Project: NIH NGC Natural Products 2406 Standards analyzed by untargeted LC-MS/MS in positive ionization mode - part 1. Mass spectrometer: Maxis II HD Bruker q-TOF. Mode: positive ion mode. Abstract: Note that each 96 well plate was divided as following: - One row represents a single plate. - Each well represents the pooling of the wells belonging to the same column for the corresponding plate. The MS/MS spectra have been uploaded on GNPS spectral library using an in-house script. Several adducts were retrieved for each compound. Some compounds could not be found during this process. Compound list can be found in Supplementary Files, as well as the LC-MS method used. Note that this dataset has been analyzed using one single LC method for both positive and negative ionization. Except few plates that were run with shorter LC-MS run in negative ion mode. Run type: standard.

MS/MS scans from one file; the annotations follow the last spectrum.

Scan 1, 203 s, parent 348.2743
295.228   100 C18H31O3+
235.206   86 C16H27O+
253.217   68 C16H29O2+
217.195   47 C16H25+
95.085   40 C7H11+
135.117   39 C10H15+
121.101   35 C9H13+
81.069   32 C6H9+
147.117   27 C11H15+
277.216   22 C18H29O2+
123.117   19 C9H15+
133.100   19 C10H13+
296.229   19
109.100   16 C8H13+
161.133   15 C12H17+
119.085   14 C9H11+
79.054   13 C6H7+
137.133   13 C10H17+
93.070   11 C7H9+
153.126   11 C10H17O+
149.134   10 C11H17+
123.078   9
97.104   8
218.203   8
165.130   7
175.147   7 C13H19+
111.121   6
151.112   6 C10H15O+
163.147   6 C12H19+
105.066   6
137.092   6
99.082   6 C6H11O+
236.212   6
107.082   6
80.057   5
169.118   5
Scan 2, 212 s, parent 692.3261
355.193   100
295.172   96
105.034   79 C7H5O+
313.182   64
415.213   55
109.064   47 C7H9O+
373.205   32
267.174   32 C19H23O+
277.159   30 C20H21O+
433.224   28
161.096   25 C11H13O+
107.086   23 C8H11+
173.097   22 C12H13O+
475.240   21 C19H39O13+
135.080   20 C9H11O+
285.188   19 C19H25O2+
201.132   17
123.081   17 C8H11O+
225.128   17 C16H17O+
149.096   16 C10H13O+
183.118   16 C14H15+
143.087   15 C11H11+
159.084   14
249.165   14 C19H21+
147.081   13 C10H11O+
535.256   13 C28H39O10+
207.116   12 C16H15+
314.183   12
493.244   11 C26H37O9+
187.113   11 C13H15O+
416.213   11 C16H34NO11+
145.101   11 C11H13+
296.167   11
105.070   11 C8H9+
223.147   10 C17H19+
397.205   10
Scan 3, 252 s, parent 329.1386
245.081   100 C14H13O4+
175.039   99 C10H7O3+
227.071   70 C14H11O3+
128.060   25
171.081   19 C12H11O+
246.089   17
199.073   15 C13H11O2+
129.068   13
147.042   12
143.085   10 C11H11+
184.051   10
228.083   9
176.046   8
153.072   8 C12H9+
171.042   7
169.068   7
203.037   7
217.084   7 C13H13O3+
181.063   5
155.059   5
189.051   5
218.093   5
148.052   5
191.039   4
Scan 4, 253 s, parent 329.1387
245.082   100 C14H13O4+
227.072   95 C14H11O3+
175.038   79 C10H7O3+
128.060   25
147.043   19 C9H7O2+
143.085   17 C11H11+
217.086   16 C13H13O3+
199.053   16
115.055   16 C9H7+
171.087   13
246.080   13
176.043   11
225.137   9
200.044   8
245.048   7
127.880   6
184.053   6
203.038   6
121.024   6
215.067   6
172.085   5
193.057   5
207.029   5 C10H7O5+
134.037   5
119.045   5
145.065   4 C10H9O+
212.049   4
Scan 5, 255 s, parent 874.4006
329.139   100 C19H21O5+
245.081   100 C14H13O4+
227.071   71 C14H11O3+
327.122   24 C19H19O5+
330.142   16
246.084   13
228.075   10
175.038   8 C10H7O3+
83.050   6 C5H7O+
217.086   6 C13H13O3+
85.065   5 C5H9O+
Scan 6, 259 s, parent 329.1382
245.080   100 C14H13O4+
227.070   72 C14H11O3+
175.040   69 C10H7O3+
128.062   23
199.075   16 C13H11O2+
217.088   13 C13H13O3+
228.076   10
246.083   10
171.079   10 C12H11O+
147.044   9 C9H7O2+
143.086   9 C11H11+
153.069   8 C12H9+
131.050   8 C9H7O+
199.038   7 C12H7O3+
185.060   6 C12H9O2+
189.022   5
181.066   5 C13H9O+
176.041   5
184.053   5
200.082   5
156.058   5
189.054   4 C11H9O3+
Scan 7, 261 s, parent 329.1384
245.081   100 C14H13O4+
227.069   84 C14H11O3+
175.040   54 C10H7O3+
199.070   12
147.044   8 C9H7O2+
128.065   8
176.043   7
115.050   7
169.964   5
190.023   5
91.055   5 C7H7+
143.086   5 C11H11+
246.080   5
147.010   5
216.005   4
185.052   4
129.067   4
198.053   4
Scan 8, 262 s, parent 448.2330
245.081   100 C14H13O4+
227.070   66 C14H11O3+
175.039   39 C10H7O3+
329.138   37 C19H21O5+
246.085   11
217.087   9 C13H13O3+
199.075   8 C13H11O2+
228.074   8
330.141   5
176.044   5
Scan 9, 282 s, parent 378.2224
105.070   100 C8H9+
378.224   69 C28H28N+ precursor
182.099   41
180.081   22 C13H10N+
183.101   19
103.054   17 C8H7+
300.179   15
194.095   8 C14H12N+
258.127   6 C19H16N+
285.150   6
274.164   5
170.039   5
166.068   5
179.089   5
363.184   5
284.146   4 C21H18N+

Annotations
1 (348.2743): Ion C18H38NO5+, likely [M+NH4]+ of C18H34O5; structure open. (p = 0.95)
2 (692.3261): Ion formula C35H50NO13+; adduct and structure open. (p = 0.98)
3 (329.1386): Ion formula C19H21O5+; adduct and structure open. (p = 1.00).
Structure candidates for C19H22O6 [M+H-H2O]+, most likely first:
  CC(C)CC(=O)OC1C(O)c2c(ccc3ccc(=O)oc23)OC1(C)C, p=13%
  something else, p=87%
4 (329.1387): Ion formula C19H21O5+; adduct and structure open. Likely class: Coumarins and derivatives. (p = 1.00).
Structure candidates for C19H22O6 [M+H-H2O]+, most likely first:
  CC(C)CC(=O)OC1C(O)c2c(ccc3ccc(=O)oc23)OC1(C)C, p=13%
  something else, p=87%
5 (874.4006): Ion formula C48H60NO14+; adduct and structure open.
6 (329.1382): Ion formula C19H21O5+; adduct and structure open. Likely class: Coumarins and derivatives. (p = 1.00).
Structure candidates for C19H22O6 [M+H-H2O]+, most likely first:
  CC(C)CC(=O)OC1C(O)c2c(ccc3ccc(=O)oc23)OC1(C)C, p=13%
  something else, p=87%
7 (329.1384): Ion formula C19H21O5+; adduct and structure open.
Structure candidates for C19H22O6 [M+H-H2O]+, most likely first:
  CC(C)CC(=O)OC1C(O)c2c(ccc3ccc(=O)oc23)OC1(C)C, p=13%
  something else, p=87%
8 (448.2330): Ion C24H34NO7+, likely [M+NH4]+ of C24H30O7; structure open. (p = 0.96).
Structure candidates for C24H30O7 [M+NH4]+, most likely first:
  CC(C)CC(=O)OC1c2c(ccc3ccc(=O)oc23)OC(C)(C)C1OC(=O)CC(C)C, p=15%
  CCC(C)C(=O)OC1c2c(ccc3ccc(=O)oc23)OC(C)(C)C1OC(=O)CC(C)C, p=9%
  something else, p=76%
9 (378.2224): Ion C28H28N+, likely [M+H]+ of C28H27N; structure open.
Structure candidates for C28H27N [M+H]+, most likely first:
  4-(1-phenylethyl)-N-[4-(1-phenylethyl)phenyl]aniline, CC(c1ccccc1)c1ccc(Nc2ccc(C(C)c3ccccc3)cc2)cc1, p=29%
  2-(1-phenylethyl)-N-[2-(1-phenylethyl)phenyl]aniline, CC(c1ccccc1)c1ccccc1Nc1ccccc1C(C)c1ccccc1, p=11%
  3-(1-phenylethyl)-N-[3-(1-phenylethyl)phenyl]aniline, CC(c1ccccc1)c1cccc(Nc2cccc(C(C)c3ccccc3)c2)c1, p=6%
  something else, p=54%
